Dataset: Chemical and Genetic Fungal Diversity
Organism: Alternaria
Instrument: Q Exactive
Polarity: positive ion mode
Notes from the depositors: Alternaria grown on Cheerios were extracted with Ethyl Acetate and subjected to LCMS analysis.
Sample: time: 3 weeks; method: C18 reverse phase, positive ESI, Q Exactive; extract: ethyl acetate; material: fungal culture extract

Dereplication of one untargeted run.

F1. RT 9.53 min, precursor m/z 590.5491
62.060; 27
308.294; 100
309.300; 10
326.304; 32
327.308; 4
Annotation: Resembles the [M+H-H2O]+ spectrum of Cer 36:2;O2 (m/z 546.5245); the precursor differs by +C2H4O. That gives C38H72NO3+. The scaffold is a hypothesis.
Assigned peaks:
- m/z 308.294 C20H38NO+
- m/z 326.304 C20H40NO2+

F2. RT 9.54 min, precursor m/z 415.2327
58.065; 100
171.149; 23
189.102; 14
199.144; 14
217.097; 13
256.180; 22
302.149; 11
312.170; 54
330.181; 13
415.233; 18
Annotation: [M+H]+ of C22H30N4O4. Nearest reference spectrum Tentoxin, c1ccc(C=C2C(=O)NCC(=O)N(C)C(C)C(=O)NC(CC(C)C)C(=O)N2C)cc1; the fit is partial, so an isomer is as likely. (Organic acids and derivatives / Carboxylic acids and derivatives).
Assigned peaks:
- m/z 58.065 C3H8N+
- m/z 171.149 C9H19N2O+
- m/z 189.102 C11H13N2O+
- m/z 199.144 C10H19N2O2+
- m/z 217.097 C12H13N2O2+
- m/z 256.180 C16H22N3+
- m/z 302.149 C16H20N3O3+
- m/z 312.170 C18H22N3O2+
- m/z 330.181 C18H24N3O3+
- m/z 415.233 precursor

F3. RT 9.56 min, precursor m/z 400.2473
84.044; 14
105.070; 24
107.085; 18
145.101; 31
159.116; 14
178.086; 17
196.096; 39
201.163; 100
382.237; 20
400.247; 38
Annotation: Level 2: Altersetin | C24H33NO4 | [M+H]+ | CC=CC=CC1C=CC2CC(C)CCC2C1(C)C(O)=C1C(=O)C(C(C)O)N=C1O Ambiguous: CC=CC=CC1C=CC2CC(C)CCC2C1(C)C(=O)c1c(O)[nH]c(C(C)O)c1O fits too.
Assigned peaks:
- m/z 84.044 C4H6NO+
- m/z 105.070 C8H9+
- m/z 107.085 C8H11+
- m/z 145.101 C11H13+
- m/z 159.116 C12H15+
- m/z 178.086 C10H12NO2+
- m/z 196.096 C10H14NO3+
- m/z 201.163 C15H21+
- m/z 382.237 C24H32NO3+
- m/z 400.247 precursor

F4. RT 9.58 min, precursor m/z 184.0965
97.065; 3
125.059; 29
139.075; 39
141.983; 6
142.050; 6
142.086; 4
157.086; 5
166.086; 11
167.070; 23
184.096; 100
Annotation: Likely formula C9H13NO3 ([M+H]+, ion C9H14NO3+). Confidence 0.91.
Ranked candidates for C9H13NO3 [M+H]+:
- 3-Aipta, CC(=O)C1=C(O)C(C(C)C)NC1=O (15%)
- other (85%)
Assigned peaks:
- m/z 97.065 C6H9O+
- m/z 125.059 C7H9O2+
- m/z 139.075 C8H11O2+
- m/z 142.050 C6H8NO3+
- m/z 142.086 C7H12NO2+
- m/z 157.086 C8H13O3+
- m/z 166.086 C9H12NO2+
- m/z 167.070 C9H11O3+
- m/z 184.096 precursor

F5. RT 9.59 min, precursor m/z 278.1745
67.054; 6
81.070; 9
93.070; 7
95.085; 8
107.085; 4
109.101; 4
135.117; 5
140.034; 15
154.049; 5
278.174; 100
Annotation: Likely formula C16H23NO3 ([M+H]+, ion C16H24NO3+). Confidence 0.88.
Ranked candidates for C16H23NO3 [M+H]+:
- Cordypyridone B, C=CC1(C)CC(C)CC(C)C1c1c(O)ccn(O)c1=O (33%)
- CC1CC(C)C2c3c(ccn(O)c3=O)OC(C)C2(C)C1 (16%)
- C=CCC1CC(C)CC(C)C1c1c(O)ccn(O)c1=O (12%)
- Hypocrellutin A, CC1CC(C)C2c3c(ccn(O)c3=O)OC(C)(C1)C2C (10%)
- other (29%)
Assigned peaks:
- m/z 67.054 C5H7+
- m/z 81.070 C6H9+
- m/z 93.070 C7H9+
- m/z 95.085 C7H11+
- m/z 107.085 C8H11+
- m/z 109.101 C8H13+
- m/z 135.117 C10H15+
- m/z 140.034 C6H6NO3+
- m/z 154.049 C7H8NO3+
- m/z 278.174 precursor

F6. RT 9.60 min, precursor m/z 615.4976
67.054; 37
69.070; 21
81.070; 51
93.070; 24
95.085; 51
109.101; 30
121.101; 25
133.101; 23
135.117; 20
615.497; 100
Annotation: Composition C39H67O5+; not identified further. Confidence 0.99.
Assigned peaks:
- m/z 67.054 C5H7+
- m/z 69.070 C5H9+
- m/z 81.070 C6H9+
- m/z 93.070 C7H9+
- m/z 95.085 C7H11+
- m/z 109.101 C8H13+
- m/z 133.101 C10H13+
- m/z 135.117 C10H15+
- m/z 615.497 precursor

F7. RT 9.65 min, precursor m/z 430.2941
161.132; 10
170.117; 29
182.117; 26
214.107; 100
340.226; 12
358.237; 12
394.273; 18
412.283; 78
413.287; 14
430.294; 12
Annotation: [M+H]+ of C26H39NO4; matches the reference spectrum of CCC(C)c1c(O)c(C(=O)C2C3C(C)CC(C)CC3C=CC2C2(C)OC2C)c(O)n1C.
Assigned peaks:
- m/z 161.132 C12H17+
- m/z 170.117 C9H16NO2+
- m/z 182.117 C10H16NO2+
- m/z 214.107 C10H16NO4+
- m/z 340.226 C22H30NO2+
- m/z 358.237 C22H32NO3+
- m/z 394.273 C26H36NO2+
- m/z 412.283 C26H38NO3+
- m/z 430.294 precursor

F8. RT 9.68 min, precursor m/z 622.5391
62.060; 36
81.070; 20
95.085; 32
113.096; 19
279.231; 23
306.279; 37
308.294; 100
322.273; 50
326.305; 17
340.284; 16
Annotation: Composition C38H72NO5+; not identified further. Confidence 0.93.
Assigned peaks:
- m/z 62.060 C2H8NO+
- m/z 81.070 C6H9+
- m/z 95.085 C7H11+
- m/z 113.096 C7H13O+
- m/z 279.231 C18H31O2+
- m/z 306.279 C20H36NO+
- m/z 308.294 C20H38NO+
- m/z 322.273 C20H36NO2+
- m/z 326.305 C20H40NO2+
- m/z 340.284 C20H38NO3+

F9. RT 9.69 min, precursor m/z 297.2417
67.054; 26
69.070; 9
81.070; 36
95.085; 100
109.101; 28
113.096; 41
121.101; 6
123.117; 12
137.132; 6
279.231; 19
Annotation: Composition C18H33O3+; not identified further. Confidence 1.00.
Assigned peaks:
- m/z 67.054 C5H7+
- m/z 69.070 C5H9+
- m/z 81.070 C6H9+
- m/z 95.085 C7H11+
- m/z 109.101 C8H13+
- m/z 113.096 C7H13O+
- m/z 123.117 C9H15+
- m/z 137.132 C10H17+
- m/z 279.231 C18H31O2+

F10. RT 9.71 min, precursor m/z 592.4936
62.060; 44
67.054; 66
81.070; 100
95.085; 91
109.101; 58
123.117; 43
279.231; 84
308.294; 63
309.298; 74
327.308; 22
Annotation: Composition C36H66NO5+; not identified further. Confidence 0.96.
Assigned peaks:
- m/z 67.054 C5H7+
- m/z 81.070 C6H9+
- m/z 95.085 C7H11+
- m/z 109.101 C8H13+
- m/z 123.117 C9H15+
- m/z 279.231 C18H31O2+
- m/z 308.294 C20H38NO+

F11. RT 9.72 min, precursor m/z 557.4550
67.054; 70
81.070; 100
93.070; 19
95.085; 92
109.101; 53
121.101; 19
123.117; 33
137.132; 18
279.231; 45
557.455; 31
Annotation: Composition C36H61O4+; not identified further. Likely class: Fatty Acyls. Confidence 1.00.
Assigned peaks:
- m/z 67.054 C5H7+
- m/z 81.070 C6H9+
- m/z 93.070 C7H9+
- m/z 95.085 C7H11+
- m/z 109.101 C8H13+
- m/z 123.117 C9H15+
- m/z 137.132 C10H17+
- m/z 279.231 C18H31O2+
- m/z 557.455 precursor

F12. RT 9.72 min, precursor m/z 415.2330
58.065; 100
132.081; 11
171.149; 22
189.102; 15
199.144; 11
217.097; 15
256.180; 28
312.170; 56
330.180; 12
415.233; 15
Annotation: [M+H]+ of C22H30N4O4. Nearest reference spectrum Tentoxin, CC(C)CC1NC(=O)C(C)N(C)C(=O)CNC(=O)C(=Cc2ccccc2)N(C)C1=O; the fit is partial, so an isomer is as likely. Class: Organic acids and derivatives > Carboxylic acids and derivatives.
Assigned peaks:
- m/z 58.065 C3H8N+
- m/z 132.081 C9H10N+
- m/z 171.149 C9H19N2O+
- m/z 189.102 C11H13N2O+
- m/z 199.144 C10H19N2O2+
- m/z 217.097 C12H13N2O2+
- m/z 256.180 C16H22N3+
- m/z 312.170 C18H22N3O2+
- m/z 330.180 C18H24N3O3+
- m/z 415.233 precursor
